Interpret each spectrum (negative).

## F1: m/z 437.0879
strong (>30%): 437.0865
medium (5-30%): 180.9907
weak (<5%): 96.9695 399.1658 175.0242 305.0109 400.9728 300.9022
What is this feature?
Likely formula C17H19N4O8P ([M-H]-, ion C17H18N4O8P-). CE 10.
Candidates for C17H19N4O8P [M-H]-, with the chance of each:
- Cc1cc2nc3c(O)nc(=O)nc-3n(CC(O)C(O)C3COP(=O)(O)O3)c2cc1C 27%
- Cc1cc2nc3c(=O)[nH]c(=O)nc-3n(CC(O)C3OP(=O)(O)OCC3O)c2cc1C (in silico) 4%
- none of these 69%

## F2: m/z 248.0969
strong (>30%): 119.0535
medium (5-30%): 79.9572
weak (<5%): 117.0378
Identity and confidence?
Likely formula C10H19NO4S ([M-H]-, ion C10H18NO4S-). Likely class: Carboxylic acids and derivatives. CE 40.
Candidates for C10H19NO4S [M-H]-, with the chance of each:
- N-acetylfelinine*, CC(=O)NC(CSC(C)(C)CCO)C(=O)O 18%
- 2-acetamido-3-(5-hydroxypentylsulfanyl)propanoic acid, CC(=O)NC(CSCCCCCO)C(=O)O (in silico) 7%
- none of these 75%

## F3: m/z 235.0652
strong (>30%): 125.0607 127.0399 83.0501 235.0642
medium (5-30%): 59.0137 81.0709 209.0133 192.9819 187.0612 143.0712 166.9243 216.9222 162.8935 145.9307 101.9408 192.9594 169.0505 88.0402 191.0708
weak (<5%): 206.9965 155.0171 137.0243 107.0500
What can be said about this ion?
Likely formula C9H16O5S ([M-H]-, ion C9H15O5S-). CE 20.

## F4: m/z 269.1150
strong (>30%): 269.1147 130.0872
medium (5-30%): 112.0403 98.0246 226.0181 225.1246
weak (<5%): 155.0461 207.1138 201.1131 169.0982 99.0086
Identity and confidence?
Likely formula C12H18N2O5 ([M-H]-, ion C12H17N2O5-). CE 20.

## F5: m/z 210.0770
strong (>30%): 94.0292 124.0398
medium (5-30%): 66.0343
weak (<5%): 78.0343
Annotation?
Likely formula C10H13NO4 ([M-H]-, ion C10H12NO4-). CE 50.
Candidates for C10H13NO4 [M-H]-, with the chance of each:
- 4-[2-formyl-5-(hydroxymethyl)pyrrol-1-yl]butanoic acid, O=Cc1ccc(CO)n1CCCC(=O)O 42%
- 4-[2-(2-hydroxyacetyl)pyrrol-1-yl]butanoic acid, O=C(O)CCCn1cccc1C(=O)CO 12%
- 2-[2-formyl-5-(hydroxymethyl)pyrrol-1-yl]butanoic acid, CCC(C(=O)O)n1c(C=O)ccc1CO 4%
- none of these 42%

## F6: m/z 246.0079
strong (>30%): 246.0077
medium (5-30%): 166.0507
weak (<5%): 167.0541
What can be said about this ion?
The ion is C8H8NO6S-. Likely class: Organic sulfuric acids and derivatives. CE 10.

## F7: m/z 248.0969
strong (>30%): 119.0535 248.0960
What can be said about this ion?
Likely formula C10H19NO4S ([M-H]-, ion C10H18NO4S-). Likely class: Carboxylic acids and derivatives. CE 15.
Candidates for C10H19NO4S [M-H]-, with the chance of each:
- N-acetylfelinine*, CC(=O)NC(CSC(C)(C)CCO)C(=O)O 18%
- 2-acetamido-3-(5-hydroxypentylsulfanyl)propanoic acid, CC(=O)NC(CSCCCCCO)C(=O)O (in silico) 7%
- none of these 75%

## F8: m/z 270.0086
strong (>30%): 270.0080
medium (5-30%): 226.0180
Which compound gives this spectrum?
Likely formula C10H9NO6S ([M-H]-, ion C10H8NO6S-). CE 10.
Candidates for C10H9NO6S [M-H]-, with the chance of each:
- 4-oxo-4-(4-sulfoanilino)but-2-enoic acid, O=C(O)C=CC(=O)Nc1ccc(S(=O)(=O)O)cc1 14%
- O=C(O)Cc1c[nH]c2ccc(OS(=O)(=O)O)cc12 3%
- none of these 83%

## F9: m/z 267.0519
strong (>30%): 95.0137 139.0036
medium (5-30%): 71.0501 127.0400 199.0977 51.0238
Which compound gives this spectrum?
Ion formula probably C12H11O7-. CE 25.

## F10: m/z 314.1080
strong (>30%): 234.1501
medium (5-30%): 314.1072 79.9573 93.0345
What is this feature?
Likely formula C14H21NO5S ([M-H]-, ion C14H20NO5S-). CE 40.
Candidates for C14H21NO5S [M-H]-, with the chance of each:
- CNCC1CCCCC1(O)c1cccc(OS(=O)(=O)O)c1 49%
- none of these 51%

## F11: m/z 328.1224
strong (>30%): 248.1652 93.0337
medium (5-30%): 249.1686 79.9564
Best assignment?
Likely formula C15H23NO5S ([M-H]-, ion C15H22NO5S-). Likely class: Organic sulfuric acids and derivatives. CE 50.
Candidates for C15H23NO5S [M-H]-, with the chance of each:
- CN(C)CC1CCCCC1(O)c1cccc(OS(=O)(=O)O)c1 18%
- CCCCCCCCNC(=O)c1ccc(OS(=O)(=O)O)cc1 (in silico) 7%
- none of these 75%

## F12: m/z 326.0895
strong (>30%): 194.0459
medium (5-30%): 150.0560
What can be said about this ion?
Likely formula C14H17NO8 ([M-H]-, ion C14H16NO8-). CE 25.

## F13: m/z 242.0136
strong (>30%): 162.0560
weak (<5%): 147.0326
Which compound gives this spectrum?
Likely formula C9H9NO5S ([M-H]-, ion C9H8NO5S-). Likely class: Organic sulfuric acids and derivatives. CE 40.

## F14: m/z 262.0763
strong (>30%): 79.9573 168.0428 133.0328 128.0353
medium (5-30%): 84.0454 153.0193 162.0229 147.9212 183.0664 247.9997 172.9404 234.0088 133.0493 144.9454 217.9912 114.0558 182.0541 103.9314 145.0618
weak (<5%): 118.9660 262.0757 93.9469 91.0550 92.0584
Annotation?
The ion is C10H16NO5S-. Likely class: Carboxylic acids and derivatives. CE 30.

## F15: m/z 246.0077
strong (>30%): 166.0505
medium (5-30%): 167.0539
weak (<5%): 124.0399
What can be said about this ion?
The ion is C8H8NO6S-. Likely class: Organic sulfuric acids and derivatives. CE 30.

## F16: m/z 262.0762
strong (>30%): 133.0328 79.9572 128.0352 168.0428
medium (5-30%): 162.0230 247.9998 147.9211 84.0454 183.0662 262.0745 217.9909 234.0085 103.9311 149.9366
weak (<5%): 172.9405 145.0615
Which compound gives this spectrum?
Likely formula C10H17NO5S ([M-H]-, ion C10H16NO5S-). Likely class: Carboxylic acids and derivatives. CE 25.

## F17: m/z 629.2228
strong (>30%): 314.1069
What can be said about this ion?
The ion is C28H41N2O10S2-. Likely class: Organic sulfuric acids and derivatives. This ion alone may not settle the call. CE 15.

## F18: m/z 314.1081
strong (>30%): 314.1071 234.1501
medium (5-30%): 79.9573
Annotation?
Likely formula C14H21NO5S ([M-H]-, ion C14H20NO5S-). Likely class: Organic sulfuric acids and derivatives. CE 30.
Candidates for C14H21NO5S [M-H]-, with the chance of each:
- CNCC1CCCCC1(O)c1cccc(OS(=O)(=O)O)c1 49%
- none of these 51%

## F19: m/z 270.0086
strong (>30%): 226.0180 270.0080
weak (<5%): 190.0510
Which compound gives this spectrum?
Likely formula C10H9NO6S ([M-H]-, ion C10H8NO6S-). CE 15.
Candidates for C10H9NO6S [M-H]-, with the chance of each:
- 4-oxo-4-(4-sulfoanilino)but-2-enoic acid, O=C(O)C=CC(=O)Nc1ccc(S(=O)(=O)O)cc1 14%
- O=C(O)Cc1c[nH]c2ccc(OS(=O)(=O)O)cc12 3%
- none of these 83%

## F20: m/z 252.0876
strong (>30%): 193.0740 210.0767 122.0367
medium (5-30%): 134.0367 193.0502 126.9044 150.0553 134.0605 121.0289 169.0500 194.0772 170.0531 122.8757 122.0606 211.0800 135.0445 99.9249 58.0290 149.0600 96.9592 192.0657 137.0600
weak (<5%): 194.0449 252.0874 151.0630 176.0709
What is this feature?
Likely formula C12H15NO5 ([M-H]-, ion C12H14NO5-). Likely class: Carboxylic acids and derivatives. CE 30.
Candidates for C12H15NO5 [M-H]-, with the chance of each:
- N-Acetylvanilalanine, COc1cc(CC(NC(C)=O)C(=O)O)ccc1O 17%
- 2-acetamido-3-(3-hydroxy-4-methoxyphenyl)propanoic acid, COc1ccc(CC(NC(C)=O)C(=O)O)cc1O 9%
- none of these 74%

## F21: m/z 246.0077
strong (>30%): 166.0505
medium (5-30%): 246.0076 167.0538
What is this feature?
The ion is C8H8NO6S-. CE 25.

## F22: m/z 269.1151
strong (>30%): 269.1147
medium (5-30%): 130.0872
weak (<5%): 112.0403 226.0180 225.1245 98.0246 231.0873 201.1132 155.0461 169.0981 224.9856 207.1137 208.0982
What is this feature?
Likely formula C12H18N2O5 ([M-H]-, ion C12H17N2O5-). CE 15.

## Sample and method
Organism listed for the study: Homo sapiens
Project: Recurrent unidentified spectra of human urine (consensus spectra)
